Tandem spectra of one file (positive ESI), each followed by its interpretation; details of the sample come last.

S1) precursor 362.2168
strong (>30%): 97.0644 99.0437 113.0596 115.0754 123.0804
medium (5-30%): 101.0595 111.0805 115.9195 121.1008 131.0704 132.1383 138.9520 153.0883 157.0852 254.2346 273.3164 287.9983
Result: Ion formula C17H32NO7+; adduct and structure open. Elutes at 9.0 min.
Peak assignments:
157.0852 = C8H13O3+
131.0704 = C6H11O3+
123.0804 = C8H11O+
121.1008 = C9H13+
115.0754 = C6H11O2+
113.0596 = C6H9O2+
111.0805 = C7H11O+
101.0595 = C5H9O2+
99.0437 = C5H7O2+
97.0644 = C6H9O+

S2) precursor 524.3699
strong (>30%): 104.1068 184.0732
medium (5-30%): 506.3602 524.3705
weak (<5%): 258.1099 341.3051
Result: LPC 18:0, C26H54NO7P, [M+H]+; lysophosphatidylcholine by its class-specific fragments. Elutes at 9.2 min.
Peak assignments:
524.3705 = C26H55NO7P+ precursor
506.3602 = C26H53NO6P+ (loss of H2O)
184.0732 = C5H15NO4P+
104.1068 = C5H14NO+

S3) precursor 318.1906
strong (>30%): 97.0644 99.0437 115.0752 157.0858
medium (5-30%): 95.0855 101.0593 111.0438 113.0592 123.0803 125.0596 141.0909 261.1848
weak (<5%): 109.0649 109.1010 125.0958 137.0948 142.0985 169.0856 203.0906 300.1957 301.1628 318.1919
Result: Ion formula C15H28NO6+; adduct and structure open. Elutes at 9.9 min.
Peak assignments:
318.1919 = C15H28NO6+ precursor
157.0858 = C8H13O3+
141.0909 = C8H13O2+
125.0596 = C7H9O2+
123.0803 = C8H11O+
115.0752 = C6H11O2+
113.0592 = C6H9O2+
111.0438 = C6H7O2+
109.0649 = C7H9O+
101.0593 = C5H9O2+
99.0437 = C5H7O2+
97.0644 = C6H9O+
95.0855 = C7H11+

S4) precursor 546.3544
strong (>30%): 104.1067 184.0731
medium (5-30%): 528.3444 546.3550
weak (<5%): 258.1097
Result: LPC 20:3, C28H52NO7P, [M+H]+; lysophosphatidylcholine by its class-specific fragments. Elutes at 7.4 min.
Peak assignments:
546.3550 = C28H53NO7P+ precursor
528.3444 = C28H51NO6P+ (loss of H2O)
184.0731 = C5H15NO4P+
104.1067 = C5H14NO+

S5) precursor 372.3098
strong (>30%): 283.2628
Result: Ion formula C21H42NO4+; adduct and structure open. Elutes at 8.7 min.
Peak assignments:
283.2628 = C18H35O2+ (loss of C3H7NO2)

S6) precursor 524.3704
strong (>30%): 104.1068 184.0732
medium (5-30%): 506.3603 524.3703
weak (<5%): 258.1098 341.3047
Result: Fragments are those of a lysophosphatidylcholine. Mass fits LPC 18:0, C26H54NO7P, as [M+H]+. Elutes at 9.3 min.
Peak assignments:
524.3703 = C26H55NO7P+ precursor
506.3603 = C26H53NO6P+ (loss of H2O)
184.0732 = C5H15NO4P+
104.1068 = C5H14NO+

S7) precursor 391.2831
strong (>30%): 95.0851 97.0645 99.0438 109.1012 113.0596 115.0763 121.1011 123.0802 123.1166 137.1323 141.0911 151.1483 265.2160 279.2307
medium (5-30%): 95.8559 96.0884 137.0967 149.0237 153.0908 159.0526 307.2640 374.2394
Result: Ion formula C24H39O4+; adduct and structure open. Elutes at 9.1 min.
Peak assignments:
307.2640 = C20H35O2+ (loss of C4H4O2)
279.2307 = C18H31O2+
265.2160 = C17H29O2+
153.0908 = C9H13O2+
151.1483 = C11H19+
149.0237 = C8H5O3+
141.0911 = C8H13O2+
137.1323 = C10H17+
137.0967 = C9H13O+
123.1166 = C9H15+
123.0802 = C8H11O+
121.1011 = C9H13+
115.0763 = C6H11O2+
113.0596 = C6H9O2+
109.1012 = C8H13+
99.0438 = C5H7O2+
97.0645 = C6H9O+
95.0851 = C7H11+

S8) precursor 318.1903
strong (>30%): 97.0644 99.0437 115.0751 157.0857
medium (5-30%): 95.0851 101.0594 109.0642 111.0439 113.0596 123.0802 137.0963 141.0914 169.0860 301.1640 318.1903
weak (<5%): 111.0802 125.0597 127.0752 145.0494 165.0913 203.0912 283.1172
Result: Ion formula C15H28NO6+; adduct and structure open. Elutes at 9.7 min.
Peak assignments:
318.1903 = C15H28NO6+ precursor
301.1640 = C15H25O6+ (loss of NH3)
203.0912 = C9H15O5+
169.0860 = C9H13O3+
157.0857 = C8H13O3+
145.0494 = C6H9O4+
141.0914 = C8H13O2+
137.0963 = C9H13O+
125.0597 = C7H9O2+
123.0802 = C8H11O+
115.0751 = C6H11O2+
113.0596 = C6H9O2+
111.0439 = C6H7O2+
109.0642 = C7H9O+
101.0594 = C5H9O2+
99.0437 = C5H7O2+
97.0644 = C6H9O+
95.0851 = C7H11+

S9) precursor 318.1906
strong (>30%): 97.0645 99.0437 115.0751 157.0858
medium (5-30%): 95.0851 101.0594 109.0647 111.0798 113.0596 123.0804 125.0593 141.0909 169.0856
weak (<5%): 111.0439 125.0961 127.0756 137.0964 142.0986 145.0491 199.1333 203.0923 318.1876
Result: Ion formula C15H28NO6+; adduct and structure open. Elutes at 8.9 min.
Peak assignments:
318.1876 = C15H28NO6+ precursor
169.0856 = C9H13O3+
157.0858 = C8H13O3+
145.0491 = C6H9O4+
141.0909 = C8H13O2+
137.0964 = C9H13O+
127.0756 = C7H11O2+
125.0593 = C7H9O2+
123.0804 = C8H11O+
115.0751 = C6H11O2+
113.0596 = C6H9O2+
111.0798 = C7H11O+
111.0439 = C6H7O2+
109.0647 = C7H9O+
101.0594 = C5H9O2+
99.0437 = C5H7O2+
97.0645 = C6H9O+
95.0851 = C7H11+

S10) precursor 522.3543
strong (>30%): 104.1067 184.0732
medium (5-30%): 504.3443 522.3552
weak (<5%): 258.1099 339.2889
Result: LPC 18:1, C26H52NO7P, [M+H]+; lysophosphatidylcholine by its class-specific fragments. Elutes at 7.9 min.
Peak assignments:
522.3552 = C26H53NO7P+ precursor
504.3443 = C26H51NO6P+ (loss of H2O)
184.0732 = C5H15NO4P+
104.1067 = C5H14NO+

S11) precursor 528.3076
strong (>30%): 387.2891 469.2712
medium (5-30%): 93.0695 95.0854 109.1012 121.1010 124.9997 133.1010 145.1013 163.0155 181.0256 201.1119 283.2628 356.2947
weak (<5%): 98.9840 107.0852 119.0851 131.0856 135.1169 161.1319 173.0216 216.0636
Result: LPE 22:5, C27H46NO7P, [M+H]+; lysophosphatidylethanolamine by its class-specific fragments. Elutes at 7.2 min.
Peak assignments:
469.2712 = C25H42O6P+ (loss of C2H5NO)
387.2891 = C25H39O3+
356.2947 = C24H38NO+
283.2628 = C18H35O2+
216.0636 = C5H15NO6P+
201.1119 = C10H17O4+
181.0256 = C5H10O5P+
173.0216 = C3H10O6P+
163.0155 = C5H8O4P+
145.1013 = C11H13+
135.1169 = C10H15+
133.1010 = C10H13+
131.0856 = C10H11+
121.1010 = C9H13+
119.0851 = C9H11+
109.1012 = C8H13+
107.0852 = C8H11+
98.9840 = H4O4P+
95.0854 = C7H11+
93.0695 = C7H9+

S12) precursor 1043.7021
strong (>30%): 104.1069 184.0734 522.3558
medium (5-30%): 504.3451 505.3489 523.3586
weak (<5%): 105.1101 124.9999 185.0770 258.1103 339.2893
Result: Ion formula C52H105N2O14P2+; adduct and structure open. Likely class: Glycerophospholipids. Elutes at 7.8 min.
Peak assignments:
184.0734 = C5H15NO4P+
104.1069 = C5H14NO+

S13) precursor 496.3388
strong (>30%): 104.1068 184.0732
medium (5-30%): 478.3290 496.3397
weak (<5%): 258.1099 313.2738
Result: Level 3: LPC 16:0 | C24H50NO7P | [M+H]+. The spectrum gives chain length, not branching or attachment site. Elutes at 7.7 min.
Peak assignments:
496.3397 = C24H51NO7P+ precursor
478.3290 = C24H49NO6P+ (loss of H2O)
313.2738 = C19H37O3+
184.0732 = C5H15NO4P+
104.1068 = C5H14NO+

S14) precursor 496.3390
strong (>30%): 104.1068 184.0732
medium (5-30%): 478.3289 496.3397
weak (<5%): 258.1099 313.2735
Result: Lipid: LPC 16:0 (C24H50NO7P, [M+H]+). Elutes at 7.9 min.
Peak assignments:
496.3397 = C24H51NO7P+ precursor
478.3289 = C24H49NO6P+ (loss of H2O)
184.0732 = C5H15NO4P+
104.1068 = C5H14NO+

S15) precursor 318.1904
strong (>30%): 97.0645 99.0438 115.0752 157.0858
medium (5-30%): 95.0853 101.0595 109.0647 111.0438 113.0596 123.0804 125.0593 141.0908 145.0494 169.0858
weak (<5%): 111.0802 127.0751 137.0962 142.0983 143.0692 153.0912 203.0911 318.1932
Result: Ion formula C15H28NO6+; adduct and structure open. Elutes at 9.6 min.
Peak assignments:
318.1932 = C15H28NO6+ precursor
203.0911 = C9H15O5+
169.0858 = C9H13O3+
157.0858 = C8H13O3+
145.0494 = C6H9O4+
141.0908 = C8H13O2+
137.0962 = C9H13O+
127.0751 = C7H11O2+
125.0593 = C7H9O2+
123.0804 = C8H11O+
115.0752 = C6H11O2+
113.0596 = C6H9O2+
111.0438 = C6H7O2+
109.0647 = C7H9O+
101.0595 = C5H9O2+
99.0438 = C5H7O2+
97.0645 = C6H9O+
95.0853 = C7H11+

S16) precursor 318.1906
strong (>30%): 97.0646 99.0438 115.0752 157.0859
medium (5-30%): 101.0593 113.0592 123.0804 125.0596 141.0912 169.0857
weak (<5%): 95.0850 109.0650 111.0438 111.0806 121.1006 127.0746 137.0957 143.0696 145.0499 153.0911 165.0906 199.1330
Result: C15H28NO6+; most likely C15H24O6 as [M+NH4]+. No structure assigned. Elutes at 7.5 min.
Peak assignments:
169.0857 = C9H13O3+
157.0859 = C8H13O3+
145.0499 = C6H9O4+
141.0912 = C8H13O2+
125.0596 = C7H9O2+
123.0804 = C8H11O+
115.0752 = C6H11O2+
113.0592 = C6H9O2+
109.0650 = C7H9O+
101.0593 = C5H9O2+
99.0438 = C5H7O2+
97.0646 = C6H9O+
95.0850 = C7H11+

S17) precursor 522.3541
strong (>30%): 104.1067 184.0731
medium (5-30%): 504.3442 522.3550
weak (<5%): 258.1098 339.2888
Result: Level 3: LPC 18:1 | C26H52NO7P | [M+H]+. Elutes at 8.1 min.
Peak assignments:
522.3550 = C26H53NO7P+ precursor
504.3442 = C26H51NO6P+ (loss of H2O)
184.0731 = C5H15NO4P+
104.1067 = C5H14NO+

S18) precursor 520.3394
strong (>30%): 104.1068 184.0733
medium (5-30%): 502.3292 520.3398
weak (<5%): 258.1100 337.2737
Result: [M+H]+ of LPC 18:2, C26H50NO7P (rule-based lipid annotation). Elutes at 7.1 min.
Peak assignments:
520.3398 = C26H51NO7P+ precursor
502.3292 = C26H49NO6P+ (loss of H2O)
184.0733 = C5H15NO4P+
104.1068 = C5H14NO+

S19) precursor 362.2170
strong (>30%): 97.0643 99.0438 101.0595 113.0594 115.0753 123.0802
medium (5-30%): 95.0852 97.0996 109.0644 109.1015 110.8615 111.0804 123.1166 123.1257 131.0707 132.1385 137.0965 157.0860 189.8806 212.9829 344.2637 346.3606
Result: Ion formula C17H32NO7+; adduct and structure open. Elutes at 7.1 min.
Peak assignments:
157.0860 = C8H13O3+
137.0965 = C9H13O+
131.0707 = C6H11O3+
123.1166 = C9H15+
123.0802 = C8H11O+
115.0753 = C6H11O2+
113.0594 = C6H9O2+
111.0804 = C7H11O+
109.1015 = C8H13+
109.0644 = C7H9O+
101.0595 = C5H9O2+
99.0438 = C5H7O2+
97.0643 = C6H9O+
95.0852 = C7H11+

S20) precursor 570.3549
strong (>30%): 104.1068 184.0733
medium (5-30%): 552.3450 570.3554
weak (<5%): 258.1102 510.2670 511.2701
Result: lysophosphatidylcholine; LPC 22:5; C30H52NO7P; [M+H]+. Elutes at 7.3 min.
Peak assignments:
570.3554 = C30H53NO7P+ precursor
552.3450 = C30H51NO6P+ (loss of H2O)
184.0733 = C5H15NO4P+
104.1068 = C5H14NO+

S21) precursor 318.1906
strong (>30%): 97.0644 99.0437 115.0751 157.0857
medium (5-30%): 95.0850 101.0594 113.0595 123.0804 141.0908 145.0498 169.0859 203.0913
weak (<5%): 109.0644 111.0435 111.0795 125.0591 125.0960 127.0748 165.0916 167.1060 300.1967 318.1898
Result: C15H28NO6+; most likely C15H24O6 as [M+NH4]+. No structure assigned. Elutes at 9.0 min.
Peak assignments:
318.1898 = C15H28NO6+ precursor
203.0913 = C9H15O5+
169.0859 = C9H13O3+
157.0857 = C8H13O3+
145.0498 = C6H9O4+
141.0908 = C8H13O2+
125.0591 = C7H9O2+
123.0804 = C8H11O+
115.0751 = C6H11O2+
113.0595 = C6H9O2+
111.0435 = C6H7O2+
109.0644 = C7H9O+
101.0594 = C5H9O2+
99.0437 = C5H7O2+
97.0644 = C6H9O+
95.0850 = C7H11+

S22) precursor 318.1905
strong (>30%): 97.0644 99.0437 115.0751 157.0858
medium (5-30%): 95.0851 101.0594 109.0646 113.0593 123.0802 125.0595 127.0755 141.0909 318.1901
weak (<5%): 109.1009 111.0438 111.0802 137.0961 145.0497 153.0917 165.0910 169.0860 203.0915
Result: C15H28NO6+; most likely C15H24O6 as [M+NH4]+. No structure assigned. Elutes at 10.4 min.
Peak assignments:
318.1901 = C15H28NO6+ precursor
157.0858 = C8H13O3+
145.0497 = C6H9O4+
141.0909 = C8H13O2+
127.0755 = C7H11O2+
125.0595 = C7H9O2+
123.0802 = C8H11O+
115.0751 = C6H11O2+
113.0593 = C6H9O2+
111.0802 = C7H11O+
111.0438 = C6H7O2+
109.1009 = C8H13+
109.0646 = C7H9O+
101.0594 = C5H9O2+
99.0437 = C5H7O2+
97.0644 = C6H9O+
95.0851 = C7H11+

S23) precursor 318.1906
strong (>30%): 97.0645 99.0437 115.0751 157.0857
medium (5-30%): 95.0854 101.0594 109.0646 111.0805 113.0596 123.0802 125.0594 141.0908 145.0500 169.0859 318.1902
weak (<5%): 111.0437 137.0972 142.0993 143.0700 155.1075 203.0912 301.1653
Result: Ion formula C15H28NO6+; adduct and structure open. Elutes at 9.4 min.
Peak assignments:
318.1902 = C15H28NO6+ precursor
169.0859 = C9H13O3+
157.0857 = C8H13O3+
145.0500 = C6H9O4+
143.0700 = C7H11O3+
141.0908 = C8H13O2+
125.0594 = C7H9O2+
123.0802 = C8H11O+
115.0751 = C6H11O2+
113.0596 = C6H9O2+
111.0805 = C7H11O+
111.0437 = C6H7O2+
109.0646 = C7H9O+
101.0594 = C5H9O2+
99.0437 = C5H7O2+
97.0645 = C6H9O+
95.0854 = C7H11+

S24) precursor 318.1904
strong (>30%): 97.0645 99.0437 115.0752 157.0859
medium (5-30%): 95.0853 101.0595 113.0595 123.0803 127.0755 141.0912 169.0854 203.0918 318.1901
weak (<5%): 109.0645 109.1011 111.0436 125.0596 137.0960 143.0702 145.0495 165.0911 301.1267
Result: Ion formula C15H28NO6+; adduct and structure open. Elutes at 10.2 min.
Peak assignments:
318.1901 = C15H28NO6+ precursor
203.0918 = C9H15O5+
169.0854 = C9H13O3+
165.0911 = C10H13O2+
157.0859 = C8H13O3+
145.0495 = C6H9O4+
141.0912 = C8H13O2+
137.0960 = C9H13O+
127.0755 = C7H11O2+
125.0596 = C7H9O2+
123.0803 = C8H11O+
115.0752 = C6H11O2+
113.0595 = C6H9O2+
109.1011 = C8H13+
109.0645 = C7H9O+
101.0595 = C5H9O2+
99.0437 = C5H7O2+
97.0645 = C6H9O+
95.0853 = C7H11+

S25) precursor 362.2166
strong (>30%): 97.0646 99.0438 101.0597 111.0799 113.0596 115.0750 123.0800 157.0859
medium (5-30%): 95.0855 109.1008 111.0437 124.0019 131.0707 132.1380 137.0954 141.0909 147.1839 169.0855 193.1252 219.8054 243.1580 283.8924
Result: Ion formula C17H32NO7+; adduct and structure open. Elutes at 7.5 min.
Peak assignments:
243.1580 = C13H23O4+
169.0855 = C9H13O3+
157.0859 = C8H13O3+
141.0909 = C8H13O2+
137.0954 = C9H13O+
131.0707 = C6H11O3+
123.0800 = C8H11O+
115.0750 = C6H11O2+
113.0596 = C6H9O2+
111.0799 = C7H11O+
111.0437 = C6H7O2+
109.1008 = C8H13+
101.0597 = C5H9O2+
99.0438 = C5H7O2+
97.0646 = C6H9O+
95.0855 = C7H11+

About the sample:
MS platform: LTQ Velos ETD
Method: LC-MS/MS lipidomics positive mode
Run type: pooled QC
Study: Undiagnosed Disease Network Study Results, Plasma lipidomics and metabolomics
